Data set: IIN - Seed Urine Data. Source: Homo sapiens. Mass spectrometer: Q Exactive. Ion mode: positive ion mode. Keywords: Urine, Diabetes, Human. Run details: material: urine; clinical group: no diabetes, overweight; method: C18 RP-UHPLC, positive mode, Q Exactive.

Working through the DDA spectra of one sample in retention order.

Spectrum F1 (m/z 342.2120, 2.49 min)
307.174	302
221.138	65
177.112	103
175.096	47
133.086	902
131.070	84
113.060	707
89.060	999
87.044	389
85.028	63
Likely formula C14H28O8 ([M+NH4]+, ion C14H32NO8+). Class: Organooxygen compounds.
Assigned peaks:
  85.028 C4H5O2+
  87.044 C4H7O2+
  89.060 C4H9O2+
  113.060 C6H9O2+
  131.070 C6H11O3+
  133.086 C6H13O3+
  175.096 C8H15O4+
  177.112 C8H17O4+
  221.138 C10H21O5+
  307.174 C14H27O7+ (loss of H2O + NH3)

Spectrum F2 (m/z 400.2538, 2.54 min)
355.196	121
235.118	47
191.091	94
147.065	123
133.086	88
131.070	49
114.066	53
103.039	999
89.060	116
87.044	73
Likely formula C17H34O9 ([M+NH4]+, ion C17H38NO9+).
Assigned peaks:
  87.044 C4H7O2+
  89.060 C4H9O2+
  103.039 C4H7O3+
  131.070 C6H11O3+
  133.086 C6H13O3+
  147.065 C6H11O4+
  191.091 C8H15O5+
  355.196 C15H31O9+ (loss of C2H7N)

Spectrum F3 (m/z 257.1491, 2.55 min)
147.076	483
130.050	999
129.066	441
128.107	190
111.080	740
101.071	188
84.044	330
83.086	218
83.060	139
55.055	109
Likely formula C12H20N2O4 ([M+H]+, ion C12H21N2O4+). Class: Carboxylic acids and derivatives.
Assigned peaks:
  55.055 C4H7+
  83.060 C4H7N2+
  83.086 C6H11+
  84.044 C4H6NO+
  101.071 C4H9N2O+
  111.080 C7H11O+
  128.107 C7H14NO+
  129.066 C5H9N2O2+
  130.050 C5H8NO3+
  147.076 C5H11N2O3+
Ranked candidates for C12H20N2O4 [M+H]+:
  17% N(2)-[(2E)-3-methylhex-2-enoyl]-glutamine, CCCC(C)=CC(=O)NC(CCC(N)=O)C(=O)O
  6% 5-amino-2-(hept-2-enoylamino)-5-oxopentanoic acid, CCCCC=CC(=O)NC(CCC(N)=O)C(=O)O (in silico)
  77% none of these

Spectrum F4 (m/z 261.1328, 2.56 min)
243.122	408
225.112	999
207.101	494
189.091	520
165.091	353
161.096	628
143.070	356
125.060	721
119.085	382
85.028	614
Likely formula C12H20O6 ([M+H]+, ion C12H21O6+).
Assigned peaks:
  85.028 C4H5O2+
  119.085 C9H11+
  125.060 C7H9O2+
  143.070 C7H11O3+
  161.096 C11H13O+
  165.091 C10H13O2+ (loss of C2H8O4)
  189.091 C12H13O2+ (loss of H8O4)
  207.101 C12H15O3+ (loss of 3 H2O)
  225.112 C12H17O4+ (loss of 2 H2O)
  243.122 C12H19O5+ (loss of H2O)

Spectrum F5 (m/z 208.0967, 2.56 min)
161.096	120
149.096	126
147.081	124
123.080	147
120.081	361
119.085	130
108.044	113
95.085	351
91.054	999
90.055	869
Likely formula C11H13NO3 ([M+H]+, ion C11H14NO3+).
Assigned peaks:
  90.055 C3H8NO2+
  91.054 C7H7+
  95.085 C7H11+
  108.044 C6H6NO+
  119.085 C9H11+ (loss of C2H3NO3)
  120.081 C8H10N+ (loss of C3H4O3)
  123.080 C8H11O+ (loss of C3H3NO2)
  147.081 C10H11O+ (loss of CH3NO2)
  149.096 C10H13O+ (loss of CHNO2)
Ranked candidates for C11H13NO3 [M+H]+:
  20% phenylacetylalanine, CC(NC(=O)Cc1ccccc1)C(=O)O
  80% none of these

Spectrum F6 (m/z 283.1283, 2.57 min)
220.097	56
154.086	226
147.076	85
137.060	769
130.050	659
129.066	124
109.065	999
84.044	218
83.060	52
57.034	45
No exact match. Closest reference: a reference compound, CC=CC=CC(=O)NC(CCC(N)=O)C(=O)O ([M+H]+ 241.1183), shifted by +42.0106 (+C2H2O). 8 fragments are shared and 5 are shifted. Ion C13H19N2O5+, neutral C13H18N2O5. The formula is firmer than the structure.
Assigned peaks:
  57.034 C3H5O+
  83.060 C4H7N2+
  84.044 C4H6NO+
  109.065 C7H9O+
  129.066 C5H9N2O2+
  130.050 C5H8NO3+
  137.060 C8H9O2+
  147.076 C5H11N2O3+
  154.086 C8H12NO2+

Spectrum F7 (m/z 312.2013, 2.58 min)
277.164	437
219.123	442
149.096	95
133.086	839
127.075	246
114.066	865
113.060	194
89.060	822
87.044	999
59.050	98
Likely formula C13H26O7 ([M+NH4]+, ion C13H30NO7+).
Assigned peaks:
  59.050 C3H7O+
  87.044 C4H7O2+
  89.060 C4H9O2+
  113.060 C6H9O2+
  127.075 C7H11O2+
  133.086 C6H13O3+
  149.096 C10H13O+
  219.123 C10H19O5+ (loss of C3H11NO2)
  277.164 C13H25O6+ (loss of H2O + NH3)

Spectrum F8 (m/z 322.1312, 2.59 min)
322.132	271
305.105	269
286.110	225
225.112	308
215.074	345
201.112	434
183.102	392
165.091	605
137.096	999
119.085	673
Likely formula C13H23NO6S ([M+H]+, ion C13H24NO6S+).
Assigned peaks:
  119.085 C9H11+
  137.096 C9H13O+
  165.091 C10H13O2+
  183.102 C10H15O3+
  201.112 C10H17O4+
  215.074 C10H15O3S+
  225.112 C12H17O4+ (loss of CH7NO2S)
  286.110 C13H20NO4S+ (loss of 2 H2O)
  305.105 C13H21O6S+ (loss of NH3)
  322.132 C13H24NO6S+ precursor
Ranked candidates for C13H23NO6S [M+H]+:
  11% NC(CSC(CCCCCCC(=O)O)CC(=O)O)C(=O)O (in silico)
  89% none of these

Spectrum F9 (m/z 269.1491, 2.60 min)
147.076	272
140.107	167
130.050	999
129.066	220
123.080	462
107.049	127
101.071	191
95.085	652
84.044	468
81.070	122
Likely formula C13H20N2O4 ([M+H]+, ion C13H21N2O4+). Class: Carboxylic acids and derivatives.
Assigned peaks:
  81.070 C6H9+
  84.044 C4H6NO+
  95.085 C7H11+
  101.071 C4H9N2O+
  107.049 C7H7O+
  123.080 C8H11O+
  129.066 C5H9N2O2+
  130.050 C5H8NO3+
  140.107 C8H14NO+
  147.076 C5H11N2O3+

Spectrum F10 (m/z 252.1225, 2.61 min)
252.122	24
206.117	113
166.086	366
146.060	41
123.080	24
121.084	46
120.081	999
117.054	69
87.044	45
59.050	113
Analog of 3-hydroxypentanoyl phenylalanine (CCC(O)CC(=O)NC(Cc1ccccc1)C(=O)O); mass difference -14.0157, -CH2. 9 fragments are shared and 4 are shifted. That gives C13H17NO4 ([M+H]+). Most simply one CH2 fewer (demethylated form or lower homolog), position undetermined.
Assigned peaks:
  59.050 C3H7O+
  87.044 C4H7O2+
  120.081 C8H10N+
  146.060 C9H8NO+
  166.086 C9H12NO2+ (loss of C4H6O2)
  206.117 C12H16NO2+ (loss of CH2O2)
  252.122 C13H18NO4+ precursor

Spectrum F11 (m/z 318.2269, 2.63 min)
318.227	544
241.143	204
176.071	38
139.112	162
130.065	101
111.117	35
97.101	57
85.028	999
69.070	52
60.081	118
Lipid: CAR 9:0;O (C16H31NO5, [M+H]+).
Assigned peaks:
  60.081 C3H10N+
  69.070 C5H9+
  85.028 C4H5O2+
  97.101 C7H13+
  130.065 C9H8N+
  139.112 C9H15O+
  241.143 C13H21O4+ (loss of C3H11NO)
  318.227 C16H32NO5+ precursor

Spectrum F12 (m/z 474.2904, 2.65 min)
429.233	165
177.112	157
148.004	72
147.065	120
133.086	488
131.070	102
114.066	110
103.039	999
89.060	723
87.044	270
Likely formula C20H40O11 ([M+NH4]+, ion C20H44NO11+).
Assigned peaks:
  87.044 C4H7O2+
  89.060 C4H9O2+
  103.039 C4H7O3+
  131.070 C6H11O3+
  133.086 C6H13O3+
  147.065 C6H11O4+
  177.112 C8H17O4+
  429.233 C18H37O11+ (loss of C2H7N)
Ranked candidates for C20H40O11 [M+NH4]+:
  19% CCOC(=O)COCCOCCOCCOCCOCCOCCOCCOCCO (in silico)
  81% none of these

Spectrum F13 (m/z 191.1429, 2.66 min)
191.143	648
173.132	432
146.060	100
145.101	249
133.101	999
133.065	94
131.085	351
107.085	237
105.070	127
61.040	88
Composition C13H19O+; not identified further.
Assigned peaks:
  105.070 C8H9+ (loss of C5H10O)
  107.085 C8H11+ (loss of C5H8O)
  131.085 C10H11+ (loss of C3H8O)
  133.065 C9H9O+ (loss of C4H10)
  133.101 C10H13+ (loss of C3H6O)
  145.101 C11H13+ (loss of C2H6O)
  173.132 C13H17+ (loss of H2O)
  191.143 C13H19O+ precursor

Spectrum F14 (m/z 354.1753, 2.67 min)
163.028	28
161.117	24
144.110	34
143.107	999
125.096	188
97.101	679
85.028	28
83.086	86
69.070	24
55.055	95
Likely formula C14H24O9 ([M+NH4]+, ion C14H28NO9+).
Assigned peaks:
  55.055 C4H7+
  83.086 C6H11+
  97.101 C7H13+
  125.096 C8H13O+
  143.107 C8H15O2+

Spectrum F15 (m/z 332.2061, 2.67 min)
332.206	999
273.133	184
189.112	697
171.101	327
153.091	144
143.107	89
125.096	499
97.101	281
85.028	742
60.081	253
Fragments are those of a acylcarnitine. Mass fits CAR 9:1;O2, C16H29NO6, as [M+H]+. Only the carbons, unsaturation and extra oxygens of the chain are known.
Assigned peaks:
  60.081 C3H10N+
  85.028 C4H5O2+
  97.101 C7H13+
  125.096 C8H13O+
  143.107 C8H15O2+
  153.091 C9H13O2+
  171.101 C9H15O3+
  189.112 C9H17O4+
  273.133 C13H21O6+ (loss of C3H9N)
  332.206 C16H30NO6+ precursor

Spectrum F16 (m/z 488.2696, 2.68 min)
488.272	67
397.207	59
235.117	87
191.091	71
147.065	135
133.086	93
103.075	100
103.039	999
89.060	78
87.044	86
Likely formula C20H38O12 ([M+NH4]+, ion C20H42NO12+). Class: Carboxylic acids and derivatives.
Assigned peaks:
  87.044 C4H7O2+
  89.060 C4H9O2+
  103.039 C4H7O3+
  103.075 C5H11O2+
  133.086 C6H13O3+
  147.065 C6H11O4+
  191.091 C8H15O5+
  235.117 C10H19O6+
  397.207 C17H33O10+ (loss of C3H9NO2)
  488.272 C20H42NO12+ precursor
Ranked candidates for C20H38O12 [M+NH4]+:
  15% CCOC(=O)COCCOCCOCCOCCOCCOCCOCCOCC(=O)O (in silico)
  13% COC(=O)CCOCCOCCOCCOCCOCCOCCOCCOCC(=O)O
  4% COC(=O)COCCOCCOCCOCCOCCOCCOCCOCC(=O)OC
  3% CC(=O)OCCOCCOCCOCCOCCOCCOCCOCCOCC(=O)O
  65% none of these

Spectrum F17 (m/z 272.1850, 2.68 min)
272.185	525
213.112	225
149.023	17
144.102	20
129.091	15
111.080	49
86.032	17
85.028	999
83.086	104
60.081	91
[M+H]+ of CAR 7:1, C14H25NO4 (rule-based lipid annotation). The chain is known only by its carbons and double bonds.
Assigned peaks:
  60.081 C3H10N+
  83.086 C6H11+
  85.028 C4H5O2+
  111.080 C7H11O+
  213.112 C11H17O4+ (loss of C3H9N)
  272.185 C14H26NO4+ precursor

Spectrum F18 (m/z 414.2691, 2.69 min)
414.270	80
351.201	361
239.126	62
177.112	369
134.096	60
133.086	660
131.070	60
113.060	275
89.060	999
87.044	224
Composition C18H40NO9+; not identified further. This ion alone may not settle the call.
Assigned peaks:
  87.044 C4H7O2+
  89.060 C4H9O2+
  113.060 C6H9O2+
  131.070 C6H11O3+
  133.086 C6H13O3+
  134.096 C9H12N+
  177.112 C8H17O4+
  351.201 C16H31O8+ (loss of C2H9NO)
  414.270 C18H40NO9+ precursor

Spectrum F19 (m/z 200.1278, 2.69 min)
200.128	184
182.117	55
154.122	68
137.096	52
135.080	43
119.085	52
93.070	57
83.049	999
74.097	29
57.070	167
Composition C10H18NO3+; not identified further.
Assigned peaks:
  57.070 C4H9+
  83.049 C5H7O+
  93.070 C7H9+
  119.085 C9H11+ (loss of CH7NO3)
  135.080 C9H11O+ (loss of CH7NO2)
  137.096 C9H13O+ (loss of CH5NO2)
  154.122 C9H16NO+ (loss of CH2O2)
  182.117 C10H16NO2+ (loss of H2O)
  200.128 C10H18NO3+ precursor

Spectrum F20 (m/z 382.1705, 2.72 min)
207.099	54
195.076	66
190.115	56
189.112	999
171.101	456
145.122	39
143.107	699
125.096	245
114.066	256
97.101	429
Likely formula C15H24O10 ([M+NH4]+, ion C15H28NO10+).
Assigned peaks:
  97.101 C7H13+
  125.096 C8H13O+
  143.107 C8H15O2+
  171.101 C9H15O3+
  189.112 C9H17O4+

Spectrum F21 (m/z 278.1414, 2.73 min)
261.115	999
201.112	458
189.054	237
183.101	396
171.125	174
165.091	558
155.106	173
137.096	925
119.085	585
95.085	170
Composition C12H24NO4S+; not identified further.
Assigned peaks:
  95.085 C7H11+
  119.085 C9H11+
  137.096 C9H13O+
  155.106 C9H15O2+
  165.091 C10H13O2+
  183.101 C10H15O3+ (loss of C2H9NOS)
  201.112 C10H17O4+ (loss of C2H7NS)
  261.115 C12H21O4S+ (loss of NH3)

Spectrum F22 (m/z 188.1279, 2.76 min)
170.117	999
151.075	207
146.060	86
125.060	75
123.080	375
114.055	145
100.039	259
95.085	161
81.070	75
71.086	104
Likely formula C9H17NO3 ([M+H]+, ion C9H18NO3+).
Assigned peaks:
  71.086 C5H11+
  81.070 C6H9+
  95.085 C7H11+ (loss of C2H7NO3)
  100.039 C4H6NO2+ (loss of C5H12O)
  114.055 C5H8NO2+ (loss of C4H10O)
  123.080 C8H11O+ (loss of CH7NO2)
  125.060 C7H9O2+ (loss of C2H9NO)
  170.117 C9H16NO2+ (loss of H2O)

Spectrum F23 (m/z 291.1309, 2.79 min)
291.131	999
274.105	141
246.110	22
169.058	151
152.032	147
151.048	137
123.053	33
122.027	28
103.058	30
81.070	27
Likely formula C13H20N2O4 ([M+Na]+, ion C13H20N2NaO4+). Class: Carboxylic acids and derivatives.
Assigned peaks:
  81.070 C6H9+
  123.053 C4H8N2NaO+
  151.048 C5H8N2NaO2+
  152.032 C5H7NNaO3+
  169.058 C5H10N2NaO3+
  246.110 C12H17NNaO3+ (loss of CH3NO)
  274.105 C13H17NNaO4+ (loss of NH3)
  291.131 C13H20N2NaO4+ precursor

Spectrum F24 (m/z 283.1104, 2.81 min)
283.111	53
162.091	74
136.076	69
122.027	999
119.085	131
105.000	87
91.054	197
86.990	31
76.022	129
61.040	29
Likely formula C13H18N2O3S ([M+H]+, ion C13H19N2O3S+). Class: Carboxylic acids and derivatives.
Assigned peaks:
  76.022 C2H6NS+
  91.054 C7H7+
  105.000 C3H5O2S+
  119.085 C9H11+
  122.027 C3H8NO2S+
  136.076 C8H10NO+
  162.091 C10H12NO+
  283.111 C13H19N2O3S+ precursor
Ranked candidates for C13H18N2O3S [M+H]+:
  11% CC(Cc1ccccc1)NC(=O)NC(CS)C(=O)O (in silico)
  89% none of these

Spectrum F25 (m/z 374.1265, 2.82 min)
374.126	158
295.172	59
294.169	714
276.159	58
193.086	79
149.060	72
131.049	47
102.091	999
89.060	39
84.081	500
Likely formula C16H23NO7S ([M+H]+, ion C16H24NO7S+).
Assigned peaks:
  84.081 C5H10N+
  102.091 C5H12NO+
  131.049 C9H7O+
  149.060 C9H9O2+
  193.086 C11H13O3+
  276.159 C16H22NO3+ (loss of H2O4S)
  294.169 C16H24NO4+ (loss of SO3)
  374.126 C16H24NO7S+ precursor
Ranked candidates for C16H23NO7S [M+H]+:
  46% O=C(CCCCc1ccc(O)c(OS(=O)(=O)O)c1)N1CCC(O)CC1
  3% O=C(CCCCc1ccc(O)c(OS(=O)(=O)O)c1)N1CCCC(O)C1 (in silico)
  51% none of these

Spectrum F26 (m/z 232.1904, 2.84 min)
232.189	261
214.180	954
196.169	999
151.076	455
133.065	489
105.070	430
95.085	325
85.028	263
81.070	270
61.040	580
Composition C12H26NO3+; not identified further.
Assigned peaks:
  81.070 C6H9+
  85.028 C4H5O2+
  95.085 C7H11+
  105.070 C8H9+
  196.169 C12H22NO+ (loss of 2 H2O)
  214.180 C12H24NO2+ (loss of H2O)
  232.189 C12H26NO3+ precursor

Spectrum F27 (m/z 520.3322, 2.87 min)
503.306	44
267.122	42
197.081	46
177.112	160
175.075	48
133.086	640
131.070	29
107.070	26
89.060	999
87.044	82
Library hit: undecaethylene glycol; C22H46O12; [M+NH4]+; O(CCOCCOCCOCCOCCO)CCOCCOCCOCCOCCOCCO. Regioisomers cannot be ruled out by MS2. Class: Organic oxygen compounds / Organooxygen compounds.
Assigned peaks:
  87.044 C4H7O2+
  89.060 C4H9O2+
  131.070 C6H11O3+
  133.086 C6H13O3+
  177.112 C8H17O4+
  503.306 C22H47O12+ (loss of NH3)

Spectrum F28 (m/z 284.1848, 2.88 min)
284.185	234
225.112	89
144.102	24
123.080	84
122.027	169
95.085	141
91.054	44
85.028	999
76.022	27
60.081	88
CAR 8:2, C15H25NO4, [M+H]+; acylcarnitine by its class-specific fragments.
Assigned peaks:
  60.081 C3H10N+
  85.028 C4H5O2+
  91.054 C7H7+
  95.085 C7H11+
  123.080 C8H11O+
  225.112 C12H17O4+ (loss of C3H9N)
  284.185 C15H26NO4+ precursor

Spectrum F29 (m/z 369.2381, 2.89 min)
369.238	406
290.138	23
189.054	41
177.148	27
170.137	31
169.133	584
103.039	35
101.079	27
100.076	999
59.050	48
Best ion formula, uncertain: C19H33N2O5+.
Assigned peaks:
  59.050 C3H7O+
  100.076 C5H10NO+
  169.133 C9H17N2O+
  189.054 C11H9O3+
  369.238 C19H33N2O5+ precursor

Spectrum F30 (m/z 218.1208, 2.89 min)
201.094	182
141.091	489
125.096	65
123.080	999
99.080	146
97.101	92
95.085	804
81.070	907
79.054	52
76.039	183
Best ion formula, uncertain: C10H20NO2S+.
Assigned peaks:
  76.039 C2H6NO2+
  79.054 C6H7+
  81.070 C6H9+
  95.085 C7H11+
  97.101 C7H13+
  99.080 C6H11O+
  123.080 C8H11O+ (loss of C2H9NOS)
  125.096 C8H13O+ (loss of C2H7NOS)
  141.091 C8H13O2+ (loss of C2H7NS)
  201.094 C10H17O2S+ (loss of NH3)

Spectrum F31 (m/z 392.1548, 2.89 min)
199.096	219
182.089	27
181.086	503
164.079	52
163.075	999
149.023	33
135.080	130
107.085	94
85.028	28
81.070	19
Likely formula C16H22O10 ([M+NH4]+, ion C16H26NO10+).
Assigned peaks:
  107.085 C8H11+
  135.080 C9H11O+
  163.075 C10H11O2+
  181.086 C10H13O3+
  199.096 C10H15O4+
Ranked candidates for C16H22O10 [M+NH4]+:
  13% CC(=CC1C(C(=O)OC2OC(C(=O)O)C(O)C(O)C2O)C1(C)C)C(=O)O
  87% none of these

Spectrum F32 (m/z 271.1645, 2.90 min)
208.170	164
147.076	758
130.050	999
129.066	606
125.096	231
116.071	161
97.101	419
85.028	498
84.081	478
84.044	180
Composition C13H23N2O4+; not identified further. Class: Carboxylic acids and derivatives.
Assigned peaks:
  84.044 C4H6NO+
  84.081 C5H10N+
  85.028 C4H5O2+
  97.101 C7H13+
  116.071 C5H10NO2+
  125.096 C8H13O+
  129.066 C5H9N2O2+
  130.050 C5H8NO3+
  147.076 C5H11N2O3+

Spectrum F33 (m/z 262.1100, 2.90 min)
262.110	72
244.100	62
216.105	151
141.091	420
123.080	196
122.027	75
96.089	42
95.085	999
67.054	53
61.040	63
Likely formula C11H19NO4S ([M+H]+, ion C11H20NO4S+). Class: Carboxylic acids and derivatives.
Assigned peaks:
  67.054 C5H7+
  95.085 C7H11+
  122.027 C3H8NO2S+
  123.080 C8H11O+
  141.091 C8H13O2+
  216.105 C10H18NO2S+ (loss of CH2O2)
  244.100 C11H18NO3S+ (loss of H2O)
  262.110 C11H20NO4S+ precursor

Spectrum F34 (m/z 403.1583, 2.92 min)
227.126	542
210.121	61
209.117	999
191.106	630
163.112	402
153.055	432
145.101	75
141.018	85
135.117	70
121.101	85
Likely formula C18H26O10 ([M+H]+, ion C18H27O10+).
Assigned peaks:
  121.101 C9H13+
  135.117 C10H15+
  141.018 C6H5O4+
  145.101 C11H13+
  153.055 C8H9O3+
  163.112 C11H15O+
  191.106 C12H15O2+
  209.117 C12H17O3+

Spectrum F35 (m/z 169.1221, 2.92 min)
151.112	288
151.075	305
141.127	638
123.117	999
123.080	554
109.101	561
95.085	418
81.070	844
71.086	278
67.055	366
Level 4: C10H17O2+.
Assigned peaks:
  67.055 C5H7+
  71.086 C5H11+ (loss of C5H6O2)
  81.070 C6H9+ (loss of C4H8O2)
  95.085 C7H11+ (loss of C3H6O2)
  109.101 C8H13+ (loss of C2H4O2)
  123.080 C8H11O+ (loss of C2H6O)
  123.117 C9H15+ (loss of CH2O2)
  141.127 C9H17O+ (loss of CO)
  151.112 C10H15O+ (loss of H2O)

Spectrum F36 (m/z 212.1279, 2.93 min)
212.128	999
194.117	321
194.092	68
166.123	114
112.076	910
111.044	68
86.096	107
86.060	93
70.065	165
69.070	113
Composition C11H18NO3+; not identified further.
Assigned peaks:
  69.070 C5H9+
  70.065 C4H8N+
  86.060 C4H8NO+
  86.096 C5H12N+
  111.044 C6H7O2+
  112.076 C6H10NO+
  166.123 C10H16NO+ (loss of CH2O2)
  194.117 C11H16NO2+ (loss of H2O)
  212.128 C11H18NO3+ precursor

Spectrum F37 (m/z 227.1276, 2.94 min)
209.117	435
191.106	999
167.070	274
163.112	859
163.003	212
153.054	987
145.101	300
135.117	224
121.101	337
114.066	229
The ion is best explained as C12H19O4+. May be an in-source fragment of F34.
Assigned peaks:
  121.101 C9H13+
  135.117 C10H15+ (loss of C2H4O4)
  145.101 C11H13+ (loss of CH6O4)
  153.054 C8H9O3+ (loss of C4H10O)
  163.112 C11H15O+ (loss of CH2O2 + H2O)
  167.070 C9H11O3+ (loss of C3H8O)
  191.106 C12H15O2+ (loss of 2 H2O)
  209.117 C12H17O3+ (loss of H2O)

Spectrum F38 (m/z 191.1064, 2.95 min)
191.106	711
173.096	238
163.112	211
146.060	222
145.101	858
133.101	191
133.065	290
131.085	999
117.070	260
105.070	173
Composition C12H15O2+; not identified further.
Assigned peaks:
  105.070 C8H9+ (loss of C4H6O2)
  117.070 C9H9+ (loss of C3H6O2)
  131.085 C10H11+ (loss of C2H4O2)
  133.065 C9H9O+ (loss of C3H6O)
  133.101 C10H13+ (loss of C2H2O2)
  145.101 C11H13+ (loss of CH2O2)
  163.112 C11H15O+ (loss of CO)
  173.096 C12H13O+ (loss of H2O)
  191.106 C12H15O2+ precursor
